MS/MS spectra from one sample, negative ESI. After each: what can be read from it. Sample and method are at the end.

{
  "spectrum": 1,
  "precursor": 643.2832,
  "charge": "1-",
  "msms": {"152.9946": [7.8, "C3H6O5P-"], "222.9946": 0.6, "241.0098": 1.7, "283.2429": [1.0, "C21H31-"], "315.0487": 3.0, "327.2326": [3.9, "C22H31O2-"], "333.0596": 1.0, "641.2287": 1.5, "643.2885": [100.0, "precursor"]}
}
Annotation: Fragments are those of a lysophosphatidylinositol. Mass fits LPI 22:6, C31H49O12P, as [M-H]-. Double-bond position and branching are not determined. Retention 3.7 min. CE 30.

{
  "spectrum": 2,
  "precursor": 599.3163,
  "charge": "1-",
  "msms": {"152.9959": [1.6, "C3H6O5P-"], "241.0112": [2.5, "C6H10O8P-"], "283.2650": [2.8, "C18H35O2-"], "315.0459": 0.8, "419.2593": 1.5, "597.4155": 0.7, "599.3204": [100.0, "precursor"]}
}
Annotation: [M-H]- of LPI 18:0, C27H53O12P (rule-based lipid annotation). Retention 3.9 min. CE 30.

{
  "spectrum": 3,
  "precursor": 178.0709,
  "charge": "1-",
  "msms": {"58.0068": 6.8, "59.0140": [14.2, "C2H3O2-"], "60.9934": [100.0, "CHO3-"], "61.0190": 7.6}
}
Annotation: Composition C6H12NO5-; not identified further. Estimated probability 0.99. Retention 4.3 min. CE 30.

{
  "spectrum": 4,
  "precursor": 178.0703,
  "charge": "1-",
  "msms": {"58.0058": 7.9, "59.0135": [11.6, "C2H3O2-"], "60.0174": 2.4, "60.9934": [100.0, "CHO3-"], "61.0192": 7.6}
}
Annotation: Composition C6H12NO5-; not identified further. Estimated probability 0.99. Retention 4.4 min. CE 30.

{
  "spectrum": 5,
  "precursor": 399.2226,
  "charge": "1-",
  "msms": {"103.0520": [22.4, "C3H7N2O2-"], "114.0547": 23.6, "130.0851": 37.8, "227.1393": [100.0, "C11H19N2O3-"], "355.1973": [76.4, "C16H27N4O5-"]}
}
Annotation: Ion C18H31N4O6-, likely [M-H]- of C18H32N4O6; structure open. Estimated probability 0.95. Retention 4.4 min. CE 30.

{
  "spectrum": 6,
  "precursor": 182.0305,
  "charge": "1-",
  "msms": {"41.9990": [100.0, "CNO-"], "69.0091": [15.4, "C2HN2O-"], "96.0169": 5.8, "112.0168": 8.3}
}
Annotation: Ion C5H4N5O3-, likely [M-H]- of C5H5N5O3; structure open. Estimated probability 0.99. Retention 4.5 min. CE 30.
Structure candidates for C5H5N5O3 [M-H]-, most likely first: Spiroiminodihydantoin, NC1=NC2(NC(=O)NC2=O)C(=O)N1 (0.23); 5-amino-3,7-dihydropurine-2,6,8-trione, NC12NC(=O)N=C1NC(=O)NC2=O (0.12); 2-amino-4-hydroxy-1,9-dihydropurine-6,8-dione, NC1=NC2(O)NC(=O)N=C2C(=O)N1 (0.05); not listed (0.60)

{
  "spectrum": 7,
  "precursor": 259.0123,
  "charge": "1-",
  "msms": {"59.0154": 3.1, "96.9605": [100.0, "HO4S-"], "158.9612": 2.8, "259.0117": [5.1, "precursor"]}
}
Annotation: Ion C6H11O9S-, likely [M-H]- of C6H12O9S; structure open. Estimated probability 0.99. Retention 4.6 min. CE 30.
Structure candidates for C6H12O9S [M-H]-, most likely first: galactose 6-sulfate, O=S(=O)(O)OCC1OC(O)C(O)C(O)C1O (0.43); glucose 6-sulfate, O=CC(O)C(O)C(O)C(O)COS(=O)(=O)O (0.13); 4-(Hydrogen sulfate)-galactopyranose, O=S(=O)(O)OC1C(CO)OC(O)C(O)C1O (0.07); 3-O-sulfo-galactopyranose, O=S(=O)(O)OC1C(O)C(O)OC(CO)C1O (0.05); O=S(=O)(O)OCC1OC(O)(CO)C(O)C1O (0.05); not listed (0.27)

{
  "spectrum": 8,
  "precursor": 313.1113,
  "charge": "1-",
  "msms": {"45.0000": 6.3, "59.0140": [100.0, "C2H3O2-"], "71.0132": [28.0, "C3H3O2-"], "73.0292": 3.0, "85.0280": 3.3, "87.0085": [10.4, "C3H3O3-"], "89.0233": [65.7, "C3H5O3-"], "91.0401": [9.8, "C3H7O3-"], "94.0311": 2.3, "97.0315": 4.9, "101.0245": [42.0, "C4H5O3-"], "113.0222": 12.8, "119.0339": [28.4, "C4H7O4-"], "125.0233": [9.9, "C6H5O3-"], "131.0413": 2.0, "143.0345": [11.6, "C6H7O4-"], "161.0446": [9.0, "C6H9O5-"], "179.0525": 6.7, "253.0899": 54.2}
}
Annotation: Composition C11H21O10-; not identified further. Estimated probability 1.00. Retention 4.8 min. CE 30.

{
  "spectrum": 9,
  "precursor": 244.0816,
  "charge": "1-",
  "msms": {"41.0055": 4.6, "69.0358": 2.8, "71.0134": [4.5, "C3H3O2-"], "73.0306": 3.6, "93.0348": 3.0, "95.0469": 3.5, "100.0761": 3.7, "108.0453": [4.0, "C6H6NO-"], "110.0602": [10.4, "C6H8NO-"], "113.0447": 2.8, "120.0455": [4.4, "C7H6NO-"], "121.0276": 6.9, "122.0378": [15.6, "C7H6O2-•"], "122.0613": [4.4, "C7H8NO-"], "123.0437": 7.8, "126.0602": 3.8, "127.0612": 4.1, "135.0328": 4.2, "138.0558": 2.8, "142.0873": [4.6, "C7H12NO2-"], "143.0562": 4.3, "148.0388": 2.7, "150.0564": [100.0, "C8H8NO2-"], "154.0481": 8.1, "155.0391": 2.8, "167.0575": [73.5, "C8H9NO3-•"], "170.0438": 3.9, "185.0727": 5.3}
}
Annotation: Composition C10H14NO6-; not identified further. Estimated probability 0.97. Retention 5.3 min. CE 30.

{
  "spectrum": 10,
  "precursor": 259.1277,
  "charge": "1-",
  "msms": {"59.0122": 18.5, "60.9929": [8.1, "CHO3-"], "82.0272": 18.7, "128.0336": 50.6, "130.0877": [100.0, "C6H12NO2-"], "141.1043": 8.2, "179.1178": [9.2, "C10H15N2O-"], "197.1281": [9.7, "C10H17N2O2-"]}
}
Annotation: Composition C11H19N2O5-; not identified further. Likely class: Carboxylic acids and derivatives. Estimated probability 1.00. Retention 5.6 min. CE 30.

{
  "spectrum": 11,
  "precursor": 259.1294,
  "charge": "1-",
  "msms": {"42.0005": 3.6, "59.0143": [8.5, "C2H3O2-"], "116.9455": 16.0, "128.0359": [52.4, "C5H6NO3-"], "130.0872": [100.0, "C6H12NO2-"], "141.1041": 4.4, "197.1300": [19.5, "C10H17N2O2-"]}
}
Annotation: Composition C11H19N2O5-; not identified further. Estimated probability 1.00. Retention 5.6 min. CE 30.

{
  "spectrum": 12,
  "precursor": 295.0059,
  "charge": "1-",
  "msms": {"64.9523": [8.3, "HS2-"], "70.0292": [31.6, "C3H4NO-"], "70.0379": 4.1, "86.0257": 7.0, "89.0322": 2.5, "102.0022": [24.4, "C3H4NOS-"], "110.0390": 6.6, "114.0190": [100.0, "C4H4NO3-"], "120.0139": 5.9, "148.0043": 8.7, "151.9869": 3.3, "157.0591": 4.5}
}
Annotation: Ion C8H11N2O6S2-, likely [M-H]- of C8H12N2O6S2; structure open. Likely class: Carboxylic acids and derivatives. Estimated probability 0.98. Retention 5.8 min. CE 30.
Structure candidates for C8H12N2O6S2 [M-H]-, most likely first: O=CNC(CSSCC(NC=O)C(=O)O)C(=O)O (0.48); O=CNC(CSSCC(C=O)NC(=O)O)C(=O)O (0.12); NC(CSSCC(C(=O)O)N(C=O)C=O)C(=O)O (0.06); not listed (0.34)

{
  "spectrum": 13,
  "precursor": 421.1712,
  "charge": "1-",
  "msms": {"127.0502": [16.0, "C5H7N2O2-"], "128.0354": [100.0, "C5H6NO3-"], "145.0626": [10.1, "C5H9N2O3-"], "147.0474": 9.1, "164.0716": [43.1, "C9H10NO2-"], "201.0977": 2.7, "212.0981": 2.7, "214.0820": 2.1, "231.1188": 3.6, "238.0802": 12.6, "256.0938": [20.2, "C10H14N3O5-"], "275.0943": [7.0, "C16H11N4O-"], "275.1028": [7.4, "C14H15N2O4-"], "359.1528": 9.3, "359.1759": 7.1, "403.1573": 23.4, "421.1656": 10.5}
}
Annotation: Composition C19H25N4O7-; not identified further. Estimated probability 0.99. Retention 5.8 min. CE 30.

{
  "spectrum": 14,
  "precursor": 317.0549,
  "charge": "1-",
  "msms": {"71.0146": [1.4, "C3H3O2-"], "78.9856": 0.9, "80.9653": [13.4, "HO3S-"], "94.9813": [2.6, "CH3O3S-"], "97.0269": 0.7, "122.9767": 0.7, "125.0237": 1.1, "134.9746": 1.1, "136.9907": 0.7, "148.9898": 3.3, "152.9862": [3.1, "C3H5O5S-"], "164.9863": [10.7, "C4H5O5S-"], "206.9959": [1.8, "C6H7O6S-"], "225.0080": [30.0, "C6H9O7S-"], "317.0544": [100.0, "precursor"]}
}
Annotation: Composition C9H17O10S-; not identified further. Estimated probability 0.99. Retention 5.8 min. CE 30.

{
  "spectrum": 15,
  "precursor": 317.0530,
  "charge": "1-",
  "msms": {"71.0131": [2.6, "C3H3O2-"], "78.9864": [1.9, "CH3O2S-"], "80.9639": 9.1, "94.9810": [2.7, "CH3O3S-"], "125.0228": 2.7, "134.9802": 1.1, "148.9918": [1.6, "C4H5O4S-"], "152.9833": 5.3, "152.9921": 0.8, "164.9860": [5.5, "C4H5O5S-"], "173.0158": 0.9, "206.9963": [3.5, "C6H7O6S-"], "225.0072": [31.5, "C6H9O7S-"], "317.0554": [100.0, "precursor"]}
}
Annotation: Ion C9H17O10S-, likely [M-H]- of C9H18O10S; structure open. Estimated probability 0.99. Retention 5.9 min. CE 30.
Structure candidates for C9H18O10S [M-H]-, most likely first: O=S(=O)(O)CC1OC(OCC(O)CO)C(O)C(O)C1O (0.44); O=S(=O)(O)CC1OC(OC(CO)CO)C(O)C(O)C1O (0.19); not listed (0.37)

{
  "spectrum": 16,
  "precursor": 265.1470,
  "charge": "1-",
  "msms": {"59.0141": [24.7, "C2H3O2-"], "96.9601": [100.0, "HO4S-"], "182.9209": 82.2, "265.1455": [69.9, "precursor"]}
}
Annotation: Ion C12H25O4S-, likely [M-H]- of C12H26O4S; structure open. Estimated probability 0.95. Retention 6.2 min. CE 30.
Structure candidates for C12H26O4S [M-H]-, most likely first: Dodecyl sulfate, CCCCCCCCCCCCOS(=O)(=O)O (0.30); not listed (0.70)

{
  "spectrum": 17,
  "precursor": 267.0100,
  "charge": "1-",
  "msms": {"41.9992": [4.0, "CNO-"], "59.0135": 3.0, "64.9520": [15.5, "HS2-"], "70.0303": [47.2, "C3H4NO-"], "71.9895": 5.8, "74.0066": [100.0, "C2H4NS-"], "86.0242": [28.9, "C3H4NO2-"], "87.0128": 6.3, "102.0033": 27.4, "114.0184": 9.1, "120.0122": [7.4, "C3H6NO2S-"], "148.0088": 26.9, "168.0109": 5.9, "182.9209": 23.0}
}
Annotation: Ion C7H11N2O5S2-, likely [M-H]- of C7H12N2O5S2; structure open. Estimated probability 0.98. Retention 6.3 min. CE 30.
Structure candidates for C7H12N2O5S2 [M-H]-, most likely first: NC(CSSCC(NC=O)C(=O)O)C(=O)O (in silico) (0.17); NC(CSSCC(N)(C=O)C(=O)O)C(=O)O (0.05); NC(CSSC(C=O)C(N)C(=O)O)C(=O)O (0.04); not listed (0.74)

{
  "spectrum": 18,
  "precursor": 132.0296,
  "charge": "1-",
  "msms": {"41.9993": [15.6, "CNO-"], "45.0008": 8.1, "59.0145": [15.8, "C2H3O2-"], "70.0315": 4.0, "71.0139": [43.8, "C3H3O2-"], "72.0105": 14.3, "88.0402": [100.0, "C3H6NO2-"], "115.0065": 5.2}
}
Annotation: Composition C4H6NO4-; not identified further. Estimated probability 1.00. Retention 6.5 min. CE 30.

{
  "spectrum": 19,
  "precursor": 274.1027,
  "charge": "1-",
  "msms": {"41.9987": [6.5, "CNO-"], "96.9635": 3.3, "98.9587": 6.6, "100.9290": 3.3, "109.0354": 10.4, "116.9331": 7.2, "127.0509": [67.7, "C5H7N2O2-"], "128.0355": [54.5, "C5H6NO3-"], "145.0623": [100.0, "C5H9N2O3-"], "194.0908": 13.9, "238.0886": 20.5}
}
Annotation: Composition C10H16N3O6-; not identified further. Estimated probability 1.00. Retention 6.9 min. CE 30.

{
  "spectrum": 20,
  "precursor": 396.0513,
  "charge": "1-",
  "msms": {"59.0134": [7.0, "C2H3O2-"], "64.9528": 2.9, "70.0301": 2.0, "82.0288": 2.0, "86.0250": [11.9, "C3H4NO2-"], "102.0016": [6.3, "C3H4NOS-"], "114.0195": [17.7, "C4H4NO3-"], "120.0171": 2.2, "127.0890": 3.2, "128.0352": [100.0, "C5H6NO3-"], "148.0085": 10.2, "151.9853": 5.7, "153.0694": [7.1, "C4H13N2O2S-"], "169.0635": 7.5, "171.0756": 22.8, "179.9779": [4.2, "C3H2NO8-"], "197.0591": 2.5, "215.0683": [12.0, "C9H15N2S2-"], "249.0513": 2.1}
}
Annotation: Ion C12H18N3O8S2-, likely [M-H]- of C12H19N3O8S2; structure open. Likely class: Carboxylic acids and derivatives. Estimated probability 0.98. Retention 7.1 min. CE 30.
Structure candidates for C12H19N3O8S2 [M-H]-, most likely first: NC(CCC(=O)NC(CSSCC(NC=O)C(=O)O)C(=O)O)C(=O)O (in silico) (0.16); not listed (0.84)

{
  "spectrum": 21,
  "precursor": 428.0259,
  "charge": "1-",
  "msms": {"78.9580": [24.6, "O3P-"], "96.9723": 15.6, "122.9826": 13.2, "304.0324": [100.0, "C9H11N3O7P-"]}
}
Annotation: Ion C11H16N3O11P2-, likely [M-H]- of C11H17N3O11P2; structure open. Estimated probability 0.94. Retention 7.1 min. CE 30.
Structure candidates for C11H17N3O11P2 [M-H]-, most likely first: C=COP(=O)(O)OP(=O)(O)OCC1OC(n2ccc(N)nc2=O)C(O)C1O (in silico) (0.22); not listed (0.78)

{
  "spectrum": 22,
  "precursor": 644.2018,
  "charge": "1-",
  "msms": {"128.0338": 2.1, "239.0683": 1.9, "515.1651": 0.6, "626.1915": [4.8, "C26H30F2N5O11-"], "626.2302": 1.1, "642.1588": 0.8, "644.2049": [100.0, "precursor"]}
}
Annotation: Formula only (level 4): C26H33F2N5O12, [M-H]-. Retention 8.1 min. CE 30.

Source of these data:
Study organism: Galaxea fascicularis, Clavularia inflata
MS platform: ABI Sciex 6600 TripleTOF
Method: HILIC, negative mode
Time: 72 h
Treatment: heat stress (33 °C)
Material: whole coral holobiont
This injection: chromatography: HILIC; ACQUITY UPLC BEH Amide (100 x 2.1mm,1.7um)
Title: Lineage-Specific Thermal Tolerance Mechanisms in Stony and Soft Corals: Insights from Photophysiology and Metabolomics
Accession: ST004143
